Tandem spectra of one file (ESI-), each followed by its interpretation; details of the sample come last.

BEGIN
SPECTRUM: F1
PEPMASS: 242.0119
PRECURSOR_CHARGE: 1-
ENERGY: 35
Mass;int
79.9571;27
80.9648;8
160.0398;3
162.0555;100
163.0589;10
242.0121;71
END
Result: C9H8NO5S-; most likely C9H9NO5S as [M-H]-. No structure assigned. Class: Organic sulfuric acids and derivatives. Retention 270 s.

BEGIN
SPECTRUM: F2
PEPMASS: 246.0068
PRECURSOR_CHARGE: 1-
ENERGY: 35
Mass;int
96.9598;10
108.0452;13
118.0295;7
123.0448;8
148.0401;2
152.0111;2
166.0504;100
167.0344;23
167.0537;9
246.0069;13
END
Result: Assigned ions: 167.0344 C8H7O4-, 166.0504 C8H8NO3-. C8H8NO6S-; most likely C8H9NO6S as [M-H]-. No structure assigned. Class: Organic sulfuric acids and derivatives. Retention 271 s.
Ranked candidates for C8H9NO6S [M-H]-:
HHPAA sulfate, O=C(CO)Nc1ccccc1OS(=O)(=O)O (0.62)
something else (0.38)

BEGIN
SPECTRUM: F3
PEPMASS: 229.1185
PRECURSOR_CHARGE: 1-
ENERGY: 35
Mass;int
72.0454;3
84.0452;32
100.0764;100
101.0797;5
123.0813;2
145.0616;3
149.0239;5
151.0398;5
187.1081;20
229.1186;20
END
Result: C10H17N2O4-; most likely C10H18N2O4 as [M-H]-. No structure assigned. Class: Carboxylic acids and derivatives. Retention 271 s.

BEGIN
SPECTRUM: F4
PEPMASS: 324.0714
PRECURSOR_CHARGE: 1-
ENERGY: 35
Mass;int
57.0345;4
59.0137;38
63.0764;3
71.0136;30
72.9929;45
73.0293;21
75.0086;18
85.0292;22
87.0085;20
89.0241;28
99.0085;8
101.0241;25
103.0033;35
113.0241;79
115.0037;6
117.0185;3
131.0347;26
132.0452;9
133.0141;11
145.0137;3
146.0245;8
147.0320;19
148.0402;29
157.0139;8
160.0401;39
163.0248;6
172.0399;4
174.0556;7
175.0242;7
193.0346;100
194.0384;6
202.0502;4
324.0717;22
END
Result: C14H14NO8-; most likely C14H15NO8 as [M-H]-. No structure assigned. Retention 273 s.

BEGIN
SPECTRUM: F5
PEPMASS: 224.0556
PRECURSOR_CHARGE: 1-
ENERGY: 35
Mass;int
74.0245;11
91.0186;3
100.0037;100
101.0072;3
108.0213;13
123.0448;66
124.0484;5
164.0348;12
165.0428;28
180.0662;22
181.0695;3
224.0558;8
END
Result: The ion is C10H10NO5-. Class: Carboxylic acids and derivatives. Retention 273 s.

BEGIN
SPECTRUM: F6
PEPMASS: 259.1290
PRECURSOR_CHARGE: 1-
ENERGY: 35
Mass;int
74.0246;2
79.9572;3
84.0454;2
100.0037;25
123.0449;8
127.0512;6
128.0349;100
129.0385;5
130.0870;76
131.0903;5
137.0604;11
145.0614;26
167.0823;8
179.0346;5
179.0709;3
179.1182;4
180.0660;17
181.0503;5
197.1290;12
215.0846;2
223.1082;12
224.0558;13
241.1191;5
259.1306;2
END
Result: Assigned ions: 130.0870 C6H12NO2-, 128.0349 C5H6NO3-. The ion is C11H19N2O5-. Class: Carboxylic acids and derivatives. Retention 273 s.

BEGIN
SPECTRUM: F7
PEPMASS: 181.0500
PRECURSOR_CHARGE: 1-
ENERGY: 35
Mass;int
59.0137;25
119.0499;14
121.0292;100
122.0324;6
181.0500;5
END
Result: The ion is C9H9O4-. Retention 274 s.

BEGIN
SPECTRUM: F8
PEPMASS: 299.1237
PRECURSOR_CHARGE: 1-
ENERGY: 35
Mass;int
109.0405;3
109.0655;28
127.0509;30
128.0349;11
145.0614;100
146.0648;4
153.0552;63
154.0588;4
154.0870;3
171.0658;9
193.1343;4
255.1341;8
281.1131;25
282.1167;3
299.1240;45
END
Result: The ion is C13H19N2O6-. Retention 275 s.

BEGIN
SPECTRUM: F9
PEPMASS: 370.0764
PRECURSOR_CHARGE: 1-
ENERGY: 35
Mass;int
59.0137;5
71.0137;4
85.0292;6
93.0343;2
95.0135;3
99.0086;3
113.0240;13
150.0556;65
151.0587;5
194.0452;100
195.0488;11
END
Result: The ion is C15H16NO10-. Class: Carboxylic acids and derivatives. Retention 275 s.

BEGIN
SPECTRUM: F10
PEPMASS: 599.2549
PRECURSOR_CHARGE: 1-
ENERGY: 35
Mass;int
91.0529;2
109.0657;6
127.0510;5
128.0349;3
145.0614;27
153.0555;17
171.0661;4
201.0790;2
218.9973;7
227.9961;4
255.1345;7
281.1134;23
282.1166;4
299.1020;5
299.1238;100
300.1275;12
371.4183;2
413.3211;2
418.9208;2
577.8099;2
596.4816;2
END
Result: The ion is C26H39N4O12-. Class: Carboxylic acids and derivatives. This ion alone may not settle the call. Retention 276 s.

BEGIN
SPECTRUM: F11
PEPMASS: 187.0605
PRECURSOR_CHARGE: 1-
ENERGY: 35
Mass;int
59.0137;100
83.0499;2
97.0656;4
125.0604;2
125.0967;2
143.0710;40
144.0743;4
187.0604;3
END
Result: C8H11O5-; most likely C8H12O5 as [M-H]-. No structure assigned. Retention 276 s.

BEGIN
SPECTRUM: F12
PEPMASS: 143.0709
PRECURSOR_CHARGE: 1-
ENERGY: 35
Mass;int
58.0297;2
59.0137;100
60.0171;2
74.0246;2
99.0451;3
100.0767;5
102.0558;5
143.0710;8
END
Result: C7H11O3-; most likely C7H12O3 as [M-H]-. No structure assigned. Retention 276 s.

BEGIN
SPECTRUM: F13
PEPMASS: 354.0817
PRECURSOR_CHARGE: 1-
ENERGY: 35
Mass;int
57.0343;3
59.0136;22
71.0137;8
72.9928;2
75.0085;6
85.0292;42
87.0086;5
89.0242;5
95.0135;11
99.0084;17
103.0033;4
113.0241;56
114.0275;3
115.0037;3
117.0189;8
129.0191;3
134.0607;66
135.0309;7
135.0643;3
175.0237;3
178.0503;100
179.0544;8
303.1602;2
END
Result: Fragments: 178.0503 C9H8NO3-, 113.0241 C5H5O3-, 85.0292 C4H5O2-, 59.0136 C2H3O2-. Level 3: related to the [M-H]- ion of Acetaminophen glucuronide, CC(=O)Nc1ccc(OC2OC(C(=O)O)C(O)C(O)C2O)cc1, with +CO (+27.9949 Da). Formula C15H17NO9, [M-H]-. Treat the relationship as a lead only. Retention 277 s.

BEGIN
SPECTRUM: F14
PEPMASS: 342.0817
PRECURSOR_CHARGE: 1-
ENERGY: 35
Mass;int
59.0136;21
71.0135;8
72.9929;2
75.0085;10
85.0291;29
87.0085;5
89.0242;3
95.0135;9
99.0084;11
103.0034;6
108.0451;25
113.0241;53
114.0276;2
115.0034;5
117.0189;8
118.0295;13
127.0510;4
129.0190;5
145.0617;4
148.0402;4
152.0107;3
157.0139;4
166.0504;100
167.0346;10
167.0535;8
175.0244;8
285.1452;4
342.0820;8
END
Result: Fragment formulas: 166.0504 C8H8NO3-, 113.0241 C5H5O3-, 85.0291 C4H5O2-, 59.0136 C2H3O2-. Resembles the [M-H]- spectrum of Acetaminophen glucuronide (CC(=O)Nc1ccc(OC2OC(C(=O)O)C(O)C(O)C2O)cc1, m/z 326.0881); the precursor differs by +O. Formula C14H17NO9, [M-H]-. Most simply an extra oxygen (hydroxylated or oxidized form), position undetermined. The formula is firmer than the structure. Retention 278 s.

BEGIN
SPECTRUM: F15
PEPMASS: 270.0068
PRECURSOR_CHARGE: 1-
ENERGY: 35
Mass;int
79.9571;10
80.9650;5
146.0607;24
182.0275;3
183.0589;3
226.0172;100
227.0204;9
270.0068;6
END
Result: C10H8NO6S-; most likely C10H9NO6S as [M-H]-. No structure assigned. Retention 278 s.
Ranked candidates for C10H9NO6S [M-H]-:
O=C(O)Cc1c[nH]c2ccc(OS(=O)(=O)O)cc12 (0.11)
something else (0.89)

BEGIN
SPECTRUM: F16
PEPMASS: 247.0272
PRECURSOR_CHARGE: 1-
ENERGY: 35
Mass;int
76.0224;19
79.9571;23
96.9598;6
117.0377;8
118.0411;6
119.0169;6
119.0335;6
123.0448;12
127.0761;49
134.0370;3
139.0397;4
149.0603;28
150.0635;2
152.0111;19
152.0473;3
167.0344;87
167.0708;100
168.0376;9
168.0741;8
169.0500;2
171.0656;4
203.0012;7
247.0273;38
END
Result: C9H11O6S-; most likely C9H12O6S as [M-H]-. No structure assigned. Class: Organic sulfuric acids and derivatives. Retention 280 s.

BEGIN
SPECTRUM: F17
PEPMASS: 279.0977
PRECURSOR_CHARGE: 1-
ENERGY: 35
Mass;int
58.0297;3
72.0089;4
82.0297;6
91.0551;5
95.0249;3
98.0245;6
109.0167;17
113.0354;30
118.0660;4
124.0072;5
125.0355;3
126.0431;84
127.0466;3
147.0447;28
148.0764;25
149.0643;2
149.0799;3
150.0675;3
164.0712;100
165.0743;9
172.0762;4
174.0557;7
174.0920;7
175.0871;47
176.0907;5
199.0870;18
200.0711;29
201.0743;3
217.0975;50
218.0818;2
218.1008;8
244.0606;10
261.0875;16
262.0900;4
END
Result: Fragments: 217.0975 C12H13N2O2-, 175.0871 C10H11N2O-, 164.0712 C9H10NO2-. Neutral formula C13H16N2O5 ([M-H]-); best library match Asp-Phe, SMILES c1(CC(N=C(O)C(N)CC(=O)O)C(=O)O)ccccc1. Compound class: Carboxylic acids and derivatives. Retention 282 s.

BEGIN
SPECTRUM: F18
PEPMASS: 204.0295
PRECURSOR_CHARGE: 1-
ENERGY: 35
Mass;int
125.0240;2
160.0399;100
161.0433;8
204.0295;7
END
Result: C10H6NO4-; most likely C10H7NO4 as [M-H]-. No structure assigned. Retention 282 s.
Ranked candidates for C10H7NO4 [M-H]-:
xanthurenic acid, O=C(O)c1cc(O)c2cccc(O)c2n1 (0.30)
O=C(O)c1cc(=O)[nH]c2c(O)cccc12 (0.04)
something else (0.66)

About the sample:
MS platform: Thermo Orbitrap Exploris 480
Run type: pooled QC
Run details: material: Urine; sample source: Solvent Mixture; chromatography: Reversed phase; ACQUITY UPLC HSS C18 (100 x 2.1mm,1.8um)
Dataset: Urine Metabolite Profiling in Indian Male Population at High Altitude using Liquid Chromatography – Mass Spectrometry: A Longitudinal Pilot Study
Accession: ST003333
